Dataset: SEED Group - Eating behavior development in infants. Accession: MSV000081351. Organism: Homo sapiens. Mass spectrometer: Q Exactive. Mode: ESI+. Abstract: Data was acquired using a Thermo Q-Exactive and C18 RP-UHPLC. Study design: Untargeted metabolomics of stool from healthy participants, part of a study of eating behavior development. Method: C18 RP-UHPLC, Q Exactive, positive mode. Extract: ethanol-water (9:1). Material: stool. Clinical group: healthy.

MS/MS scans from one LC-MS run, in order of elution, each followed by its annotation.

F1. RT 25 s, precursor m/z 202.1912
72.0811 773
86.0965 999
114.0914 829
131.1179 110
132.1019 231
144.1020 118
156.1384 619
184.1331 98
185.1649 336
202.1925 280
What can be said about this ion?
C10H24N3O+; most likely C10H23N3O as [M+H]+. No structure assigned.
Chance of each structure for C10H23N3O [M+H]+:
- N-[4-(4-aminobutylamino)butyl]acetamide, CC(=O)NCCCCNCCCCN: 0.11
- N-[3-(4-aminobutylamino)propyl]propanamide, CCC(=O)NCCCNCCCCN (in silico): 0.03
- other: 0.86
Annotated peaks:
- 72.0811 C4H10N+
- 86.0965 C5H12N+
- 114.0914 C6H12NO+ (loss of C4H12N2)
- 131.1179 C6H15N2O+ (loss of C4H9N)
- 156.1384 C9H18NO+ (loss of CH6N2)
- 185.1649 C10H21N2O+ (loss of NH3)
- 202.1925 C10H24N3O+ (precursor)

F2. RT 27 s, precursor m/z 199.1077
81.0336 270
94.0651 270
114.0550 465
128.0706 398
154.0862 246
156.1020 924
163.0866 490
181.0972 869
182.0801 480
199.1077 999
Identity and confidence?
The ion is C9H15N2O3+.
Annotated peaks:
- 81.0336 C5H5O+
- 94.0651 C6H8N+
- 114.0550 C5H8NO2+ (loss of C4H7NO)
- 128.0706 C6H10NO2+ (loss of C3H5NO)
- 154.0862 C8H12NO2+ (loss of CH3NO)
- 156.1020 C8H14NO2+ (loss of HNCO)
- 163.0866 C9H11N2O+ (loss of 2 H2O)
- 181.0972 C9H13N2O2+ (loss of H2O)
- 182.0801 C9H12NO3+ (loss of NH3)
- 199.1077 C9H15N2O3+ (precursor)

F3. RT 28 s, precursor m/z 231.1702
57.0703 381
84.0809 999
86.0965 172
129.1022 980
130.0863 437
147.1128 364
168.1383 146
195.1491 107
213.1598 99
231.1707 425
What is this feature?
C11H23N2O3+; most likely C11H22N2O3 as [M+H]+. No structure assigned. Likely class: Carboxylic acids and derivatives.
Chance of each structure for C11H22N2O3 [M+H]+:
- 6-amino-2-(3-methylbutanoylamino)hexanoic acid, CC(C)CC(=O)NC(CCCCN)C(=O)O: 0.12
- Lys-C5:0, CCCCC(=O)NC(CCCCN)C(=O)O (in silico): 0.12
- 2-amino-6-(pentanoylamino)hexanoic acid, CCCCC(=O)NCCCCC(N)C(=O)O (in silico): 0.03
- other: 0.73
Annotated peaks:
- 57.0703 C4H9+
- 84.0809 C5H10N+
- 86.0965 C5H12N+
- 129.1022 C6H13N2O+
- 130.0863 C6H12NO2+
- 147.1128 C6H15N2O2+ (loss of C5H8O)
- 168.1383 C10H18NO+ (loss of CH5NO2)
- 195.1491 C11H19N2O+ (loss of 2 H2O)
- 213.1598 C11H21N2O2+ (loss of H2O)
- 231.1707 C11H23N2O3+ (precursor)

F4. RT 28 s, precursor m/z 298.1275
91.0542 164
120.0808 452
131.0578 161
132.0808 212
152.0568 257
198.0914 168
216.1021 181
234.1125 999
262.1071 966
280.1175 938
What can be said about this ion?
Level 3: related to the [M+H]+ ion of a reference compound, O=CC(NC(Cc1ccccc1)C(=O)O)C(O)C(O)C(O)CO, with -CH2O (-30.0106 Da). (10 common, 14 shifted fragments) So [M+H]+ of C14H19NO6. Treat the relationship as a lead only.
Annotated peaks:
- 91.0542 C7H7+
- 120.0808 C8H10N+
- 132.0808 C9H10N+
- 198.0914 C13H12NO+
- 216.1021 C13H14NO2+ (loss of CH6O4)
- 234.1125 C13H16NO3+ (loss of CH2O2 + H2O)
- 262.1071 C14H16NO4+ (loss of 2 H2O)
- 280.1175 C14H18NO5+ (loss of H2O)

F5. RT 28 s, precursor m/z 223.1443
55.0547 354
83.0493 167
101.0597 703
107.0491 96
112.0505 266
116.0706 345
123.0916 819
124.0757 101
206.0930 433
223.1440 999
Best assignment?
The ion is C12H19N2O2+.
Annotated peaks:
- 55.0547 C4H7+
- 83.0493 C5H7O+
- 101.0597 C5H9O2+
- 107.0491 C7H7O+
- 116.0706 C5H10NO2+
- 123.0916 C7H11N2+
- 124.0757 C7H10NO+ (loss of C5H9NO)
- 223.1440 C12H19N2O2+ (precursor)

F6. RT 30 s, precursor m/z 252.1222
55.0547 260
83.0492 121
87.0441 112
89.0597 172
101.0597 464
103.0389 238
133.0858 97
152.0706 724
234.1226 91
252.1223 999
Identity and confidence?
The ion is C13H18NO4+.
Annotated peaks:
- 55.0547 C4H7+
- 83.0492 C5H7O+
- 87.0441 C4H7O2+
- 89.0597 C4H9O2+
- 101.0597 C5H9O2+
- 103.0389 C4H7O3+
- 133.0858 C6H13O3+
- 152.0706 C8H10NO2+
- 252.1223 C13H18NO4+ (precursor)

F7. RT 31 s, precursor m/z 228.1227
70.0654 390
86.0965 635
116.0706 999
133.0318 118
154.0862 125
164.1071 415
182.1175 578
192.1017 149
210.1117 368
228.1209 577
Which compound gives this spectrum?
Unassigned.

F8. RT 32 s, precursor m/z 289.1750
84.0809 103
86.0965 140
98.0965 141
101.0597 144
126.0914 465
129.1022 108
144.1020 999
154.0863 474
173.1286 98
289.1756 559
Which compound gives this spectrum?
C13H25N2O5+; most likely C13H24N2O5 as [M+H]+. No structure assigned.
Annotated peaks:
- 84.0809 C5H10N+
- 86.0965 C5H12N+
- 98.0965 C6H12N+
- 101.0597 C5H9O2+
- 126.0914 C7H12NO+
- 129.1022 C6H13N2O+
- 144.1020 C7H14NO2+
- 154.0863 C8H12NO2+
- 173.1286 C8H17N2O2+
- 289.1756 C13H25N2O5+ (precursor)

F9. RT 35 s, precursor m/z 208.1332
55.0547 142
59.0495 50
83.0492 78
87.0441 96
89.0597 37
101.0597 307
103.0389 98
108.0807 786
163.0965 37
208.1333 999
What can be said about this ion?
The ion is C12H18NO2+.
Annotated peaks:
- 55.0547 C4H7+
- 59.0495 C3H7O+
- 83.0492 C5H7O+
- 87.0441 C4H7O2+
- 101.0597 C5H9O2+
- 108.0807 C7H10N+
- 208.1333 C12H18NO2+ (precursor)

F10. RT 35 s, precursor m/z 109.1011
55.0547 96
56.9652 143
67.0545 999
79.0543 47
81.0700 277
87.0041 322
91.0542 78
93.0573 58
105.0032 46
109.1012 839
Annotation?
The ion is C8H13+.
Annotated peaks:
- 55.0547 C4H7+ (loss of C4H6)
- 67.0545 C5H7+ (loss of C3H6)
- 79.0543 C6H7+ (loss of C2H6)
- 81.0700 C6H9+ (loss of C2H4)
- 109.1012 C8H13+ (precursor)

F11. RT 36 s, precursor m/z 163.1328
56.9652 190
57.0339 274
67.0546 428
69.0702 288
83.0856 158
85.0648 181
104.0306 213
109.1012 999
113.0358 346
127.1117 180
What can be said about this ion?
C8H19O3+; most likely C8H18O3 as [M+H]+. No structure assigned.
Annotated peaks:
- 57.0339 C3H5O+
- 67.0546 C5H7+ (loss of C3H12O3)
- 69.0702 C5H9+ (loss of C3H10O3)
- 83.0856 C6H11+ (loss of C2H8O3)
- 85.0648 C5H9O+ (loss of C3H10O2)
- 109.1012 C8H13+ (loss of 3 H2O)
- 127.1117 C8H15O+ (loss of 2 H2O)

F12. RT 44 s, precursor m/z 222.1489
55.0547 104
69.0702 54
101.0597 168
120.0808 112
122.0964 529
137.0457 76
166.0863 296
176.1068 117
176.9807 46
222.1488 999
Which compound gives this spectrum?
The ion is C13H20NO2+.
Annotated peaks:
- 55.0547 C4H7+
- 69.0702 C5H9+
- 101.0597 C5H9O2+
- 120.0808 C8H10N+
- 122.0964 C8H12N+
- 166.0863 C9H12NO2+ (loss of C4H8)
- 176.1068 C11H14NO+ (loss of C2H6O)
- 222.1488 C13H20NO2+ (precursor)

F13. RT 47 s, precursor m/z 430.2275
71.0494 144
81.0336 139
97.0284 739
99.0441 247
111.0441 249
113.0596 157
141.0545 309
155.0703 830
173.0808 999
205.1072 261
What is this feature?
C17H36NO11+; most likely C17H32O11 as [M+NH4]+. No structure assigned. Likely class: Organooxygen compounds.
Annotated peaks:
- 71.0494 C4H7O+
- 81.0336 C5H5O+
- 97.0284 C5H5O2+
- 99.0441 C5H7O2+
- 111.0441 C6H7O2+
- 113.0596 C6H9O2+
- 141.0545 C7H9O3+
- 155.0703 C8H11O3+
- 173.0808 C8H13O4+
- 205.1072 C9H17O5+

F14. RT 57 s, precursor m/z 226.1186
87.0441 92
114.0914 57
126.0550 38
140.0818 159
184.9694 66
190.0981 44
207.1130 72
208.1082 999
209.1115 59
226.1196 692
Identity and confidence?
C10H16N3O3+; most likely C10H15N3O3 as [M+H]+. No structure assigned.
Chance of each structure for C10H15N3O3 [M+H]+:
- O=C(O)CCCn1nc2n(c1=O)CCCC2: 0.07
- 4-[(4-methoxy-6-methylpyrimidin-2-yl)amino]butanoic acid, COc1cc(C)nc(NCCCC(=O)O)n1: 0.07
- other: 0.86
Annotated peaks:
- 87.0441 C4H7O2+
- 114.0914 C6H12NO+
- 140.0818 C6H10N3O+ (loss of C4H6O2)
- 190.0981 C10H12N3O+ (loss of 2 H2O)
- 208.1082 C10H14N3O2+ (loss of H2O)
- 226.1196 C10H16N3O3+ (precursor)

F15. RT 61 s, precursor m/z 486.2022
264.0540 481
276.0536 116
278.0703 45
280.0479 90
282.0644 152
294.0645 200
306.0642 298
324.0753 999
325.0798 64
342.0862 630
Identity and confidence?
Unknown.

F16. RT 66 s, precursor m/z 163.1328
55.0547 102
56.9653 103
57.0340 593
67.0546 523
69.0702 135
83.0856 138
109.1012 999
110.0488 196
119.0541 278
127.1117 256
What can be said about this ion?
C8H19O3+; most likely C8H18O3 as [M+H]+. No structure assigned.
Annotated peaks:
- 55.0547 C4H7+
- 57.0340 C3H5O+
- 67.0546 C5H7+ (loss of C3H12O3)
- 69.0702 C5H9+ (loss of C3H10O3)
- 83.0856 C6H11+ (loss of C2H8O3)
- 109.1012 C8H13+ (loss of 3 H2O)
- 127.1117 C8H15O+ (loss of 2 H2O)

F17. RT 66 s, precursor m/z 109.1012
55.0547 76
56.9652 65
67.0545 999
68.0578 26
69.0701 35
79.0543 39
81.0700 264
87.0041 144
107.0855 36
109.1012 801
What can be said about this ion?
The ion is C8H13+.
Annotated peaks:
- 55.0547 C4H7+ (loss of C4H6)
- 67.0545 C5H7+ (loss of C3H6)
- 81.0700 C6H9+ (loss of C2H4)
- 109.1012 C8H13+ (precursor)

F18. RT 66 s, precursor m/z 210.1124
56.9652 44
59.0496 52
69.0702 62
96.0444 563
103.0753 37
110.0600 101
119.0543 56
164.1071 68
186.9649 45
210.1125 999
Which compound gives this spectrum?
The ion is C11H16NO3+.
Annotated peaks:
- 59.0496 C3H7O+
- 69.0702 C5H9+
- 96.0444 C5H6NO+
- 103.0753 C5H11O2+
- 110.0600 C6H8NO+
- 164.1071 C10H14NO+ (loss of CH2O2)
- 210.1125 C11H16NO3+ (precursor)

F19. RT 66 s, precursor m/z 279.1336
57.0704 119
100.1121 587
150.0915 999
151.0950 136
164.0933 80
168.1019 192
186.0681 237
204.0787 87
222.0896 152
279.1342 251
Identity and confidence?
Tentative composition C14H19N2O4+. This ion alone may not settle the call.
Annotated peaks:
- 57.0704 C4H9+
- 100.1121 C6H14N+
- 150.0915 C9H12NO+
- 168.1019 C9H14NO2+
- 186.0681 C12H10O2+•
- 222.0896 C12H14O4+•
- 279.1342 C14H19N2O4+ (precursor)

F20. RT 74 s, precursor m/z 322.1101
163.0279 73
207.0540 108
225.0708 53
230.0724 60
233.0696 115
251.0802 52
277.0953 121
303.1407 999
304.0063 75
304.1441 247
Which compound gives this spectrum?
No annotation.

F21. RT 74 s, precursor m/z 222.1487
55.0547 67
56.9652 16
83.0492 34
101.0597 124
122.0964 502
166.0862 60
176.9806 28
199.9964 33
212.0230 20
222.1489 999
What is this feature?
The ion is C13H20NO2+.
Chance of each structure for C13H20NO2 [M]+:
- Cc1cc(C)[n+](CCCCC(=O)O)c(C)c1 (in silico): 0.14
- other: 0.86
Annotated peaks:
- 55.0547 C4H7+
- 83.0492 C5H7O+
- 101.0597 C5H9O2+
- 122.0964 C8H12N+
- 166.0862 C9H12NO2+ (loss of C4H8)
- 222.1489 C13H20NO2+ (precursor)

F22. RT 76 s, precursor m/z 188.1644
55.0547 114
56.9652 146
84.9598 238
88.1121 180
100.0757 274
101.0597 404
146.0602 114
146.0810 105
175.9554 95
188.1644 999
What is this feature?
C10H22NO2+; most likely C10H21NO2 as [M+H]+. No structure assigned.
Annotated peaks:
- 55.0547 C4H7+
- 88.1121 C5H14N+
- 100.0757 C5H10NO+ (loss of C5H12O)
- 101.0597 C5H9O2+ (loss of C5H13N)
- 188.1644 C10H22NO2+ (precursor)

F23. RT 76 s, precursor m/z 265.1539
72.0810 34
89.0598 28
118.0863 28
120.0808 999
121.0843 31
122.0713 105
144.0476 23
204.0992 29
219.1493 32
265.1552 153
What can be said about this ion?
Phenylalanylvaline, C14H20N2O3, [M+H]+, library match (level 2). SMILES CC(C)C(NC(=O)C(N)Cc1ccccc1)C(=O)O.
Annotated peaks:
- 72.0810 C4H10N+ valine immonium
- 118.0863 C5H12NO2+ (*NC(C(=O)O)C(C)C)
- 120.0808 C8H10N+ phenylalanine immonium
- 219.1493 C13H19N2O+ (loss of CH2O2)
- 265.1552 C14H21N2O3+ (precursor)

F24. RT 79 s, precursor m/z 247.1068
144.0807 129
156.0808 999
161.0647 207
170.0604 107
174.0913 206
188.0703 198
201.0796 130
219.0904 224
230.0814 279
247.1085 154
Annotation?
C13H15N2O3+; most likely C13H14N2O3 as [M+H]+. No structure assigned.
Chance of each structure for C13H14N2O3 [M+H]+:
- O=C(O)C1Cc2c([nH]c3ccccc23)C(CO)N1: 0.43
- 2-amino-5-(1H-indol-3-yl)-4-oxopentanoic acid, NC(CC(=O)Cc1c[nH]c2ccccc12)C(=O)O: 0.04
- other: 0.53
Annotated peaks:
- 144.0807 C10H10N+
- 156.0808 C11H10N+ (loss of C2H5NO3)
- 170.0604 C11H8NO+ (loss of C2H7NO2)
- 174.0913 C11H12NO+ (loss of C2H3NO2)
- 188.0703 C11H10NO2+ (loss of C2H5NO)
- 230.0814 C13H12NO3+ (loss of NH3)
- 247.1085 C13H15N2O3+ (precursor)

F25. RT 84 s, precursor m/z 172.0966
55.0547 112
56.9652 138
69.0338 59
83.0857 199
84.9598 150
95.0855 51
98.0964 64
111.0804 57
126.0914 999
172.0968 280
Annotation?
C8H14NO3+; most likely C8H13NO3 as [M+H]+. No structure assigned.
Annotated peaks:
- 55.0547 C4H7+
- 69.0338 C4H5O+
- 83.0857 C6H11+ (loss of C2H3NO3)
- 95.0855 C7H11+ (loss of CH3NO3)
- 98.0964 C6H12N+ (loss of C2H2O3)
- 111.0804 C7H11O+ (loss of CH3NO2)
- 126.0914 C7H12NO+ (loss of CH2O2)
- 172.0968 C8H14NO3+ (precursor)

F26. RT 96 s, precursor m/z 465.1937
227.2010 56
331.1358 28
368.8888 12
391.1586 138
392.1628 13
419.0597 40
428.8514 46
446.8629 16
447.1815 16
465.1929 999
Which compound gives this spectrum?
No confident match or formula.

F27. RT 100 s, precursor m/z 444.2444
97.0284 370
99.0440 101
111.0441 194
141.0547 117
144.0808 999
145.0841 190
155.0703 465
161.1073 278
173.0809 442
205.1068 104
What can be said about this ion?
The ion is C18H38NO11+.
Annotated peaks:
- 97.0284 C5H5O2+
- 99.0440 C5H7O2+
- 111.0441 C6H7O2+
- 141.0547 C7H9O3+
- 155.0703 C8H11O3+
- 173.0809 C8H13O4+
- 205.1068 C9H17O5+

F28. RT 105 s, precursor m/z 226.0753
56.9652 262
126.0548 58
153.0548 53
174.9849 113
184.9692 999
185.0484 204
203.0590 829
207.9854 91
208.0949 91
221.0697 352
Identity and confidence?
No confident match or formula.

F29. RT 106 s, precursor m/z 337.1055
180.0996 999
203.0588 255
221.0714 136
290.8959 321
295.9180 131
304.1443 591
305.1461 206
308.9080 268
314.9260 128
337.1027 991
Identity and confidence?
Unknown.

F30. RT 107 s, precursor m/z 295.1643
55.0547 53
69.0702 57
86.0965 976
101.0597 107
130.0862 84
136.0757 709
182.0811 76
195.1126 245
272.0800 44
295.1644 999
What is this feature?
C15H23N2O4+; most likely C15H22N2O4 as [M+H]+. No structure assigned.
Annotated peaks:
- 55.0547 C4H7+
- 69.0702 C5H9+
- 86.0965 C5H12N+
- 101.0597 C5H9O2+
- 130.0862 C6H12NO2+
- 136.0757 C8H10NO+
- 182.0811 C9H12NO3+
- 195.1126 C10H15N2O2+
- 295.1644 C15H23N2O4+ (precursor)

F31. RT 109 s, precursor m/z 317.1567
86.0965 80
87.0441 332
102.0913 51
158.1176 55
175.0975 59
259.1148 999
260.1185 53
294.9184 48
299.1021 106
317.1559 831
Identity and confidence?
C13H26NaO7+; most likely C13H26O7 as [M+Na]+. No structure assigned. This ion alone may not settle the call.
Annotated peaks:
- 87.0441 C4H7O2+
- 259.1148 C10H20NaO6+ (loss of C3H6O)
- 317.1559 C13H26NaO7+ (precursor)

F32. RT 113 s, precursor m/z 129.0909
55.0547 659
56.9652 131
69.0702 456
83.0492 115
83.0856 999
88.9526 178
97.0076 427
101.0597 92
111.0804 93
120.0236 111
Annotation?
C7H13O2+; most likely C7H12O2 as [M+H]+. No structure assigned.
Annotated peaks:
- 55.0547 C4H7+ (loss of C3H6O2)
- 69.0702 C5H9+ (loss of C2H4O2)
- 83.0492 C5H7O+ (loss of C2H6O)
- 83.0856 C6H11+ (loss of CH2O2)
- 101.0597 C5H9O2+ (loss of C2H4)
- 111.0804 C7H11O+ (loss of H2O)

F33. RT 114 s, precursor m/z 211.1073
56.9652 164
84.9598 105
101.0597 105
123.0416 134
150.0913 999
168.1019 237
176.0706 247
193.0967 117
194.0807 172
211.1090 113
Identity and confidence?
The ion is C10H15N2O3+.
Annotated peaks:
- 101.0597 C5H9O2+
- 150.0913 C9H12NO+ (loss of CH3NO2)
- 168.1019 C9H14NO2+ (loss of HNCO)
- 176.0706 C10H10NO2+ (loss of H2O + NH3)
- 193.0967 C10H13N2O2+ (loss of H2O)
- 194.0807 C10H12NO3+ (loss of NH3)
- 211.1090 C10H15N2O3+ (precursor)

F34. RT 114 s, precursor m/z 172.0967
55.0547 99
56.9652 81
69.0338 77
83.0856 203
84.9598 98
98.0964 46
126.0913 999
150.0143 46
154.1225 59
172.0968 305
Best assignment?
C8H14NO3+; most likely C8H13NO3 as [M+H]+. No structure assigned.
Annotated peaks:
- 55.0547 C4H7+
- 69.0338 C4H5O+
- 83.0856 C6H11+ (loss of C2H3NO3)
- 98.0964 C6H12N+ (loss of C2H2O3)
- 126.0913 C7H12NO+ (loss of CH2O2)
- 172.0968 C8H14NO3+ (precursor)

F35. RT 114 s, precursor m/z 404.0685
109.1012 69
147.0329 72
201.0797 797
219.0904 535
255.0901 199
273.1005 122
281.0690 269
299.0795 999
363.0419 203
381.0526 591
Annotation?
Not annotated.

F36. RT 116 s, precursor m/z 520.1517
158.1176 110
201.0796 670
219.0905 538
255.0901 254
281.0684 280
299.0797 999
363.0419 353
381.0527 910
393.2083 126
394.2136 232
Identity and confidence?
No annotation.

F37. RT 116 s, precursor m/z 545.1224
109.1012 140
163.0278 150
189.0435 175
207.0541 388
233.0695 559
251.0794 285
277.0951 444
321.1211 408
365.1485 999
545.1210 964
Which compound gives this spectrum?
Unassigned.

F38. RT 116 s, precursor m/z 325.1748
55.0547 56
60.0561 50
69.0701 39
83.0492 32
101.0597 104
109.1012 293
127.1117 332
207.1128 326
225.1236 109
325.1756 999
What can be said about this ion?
The ion is C16H25N2O5+.
Annotated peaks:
- 55.0547 C4H7+
- 69.0701 C5H9+
- 83.0492 C5H7O+
- 101.0597 C5H9O2+
- 109.1012 C8H13+
- 127.1117 C8H15O+
- 207.1128 C11H15N2O2+
- 225.1236 C11H17N2O3+
- 325.1756 C16H25N2O5+ (precursor)
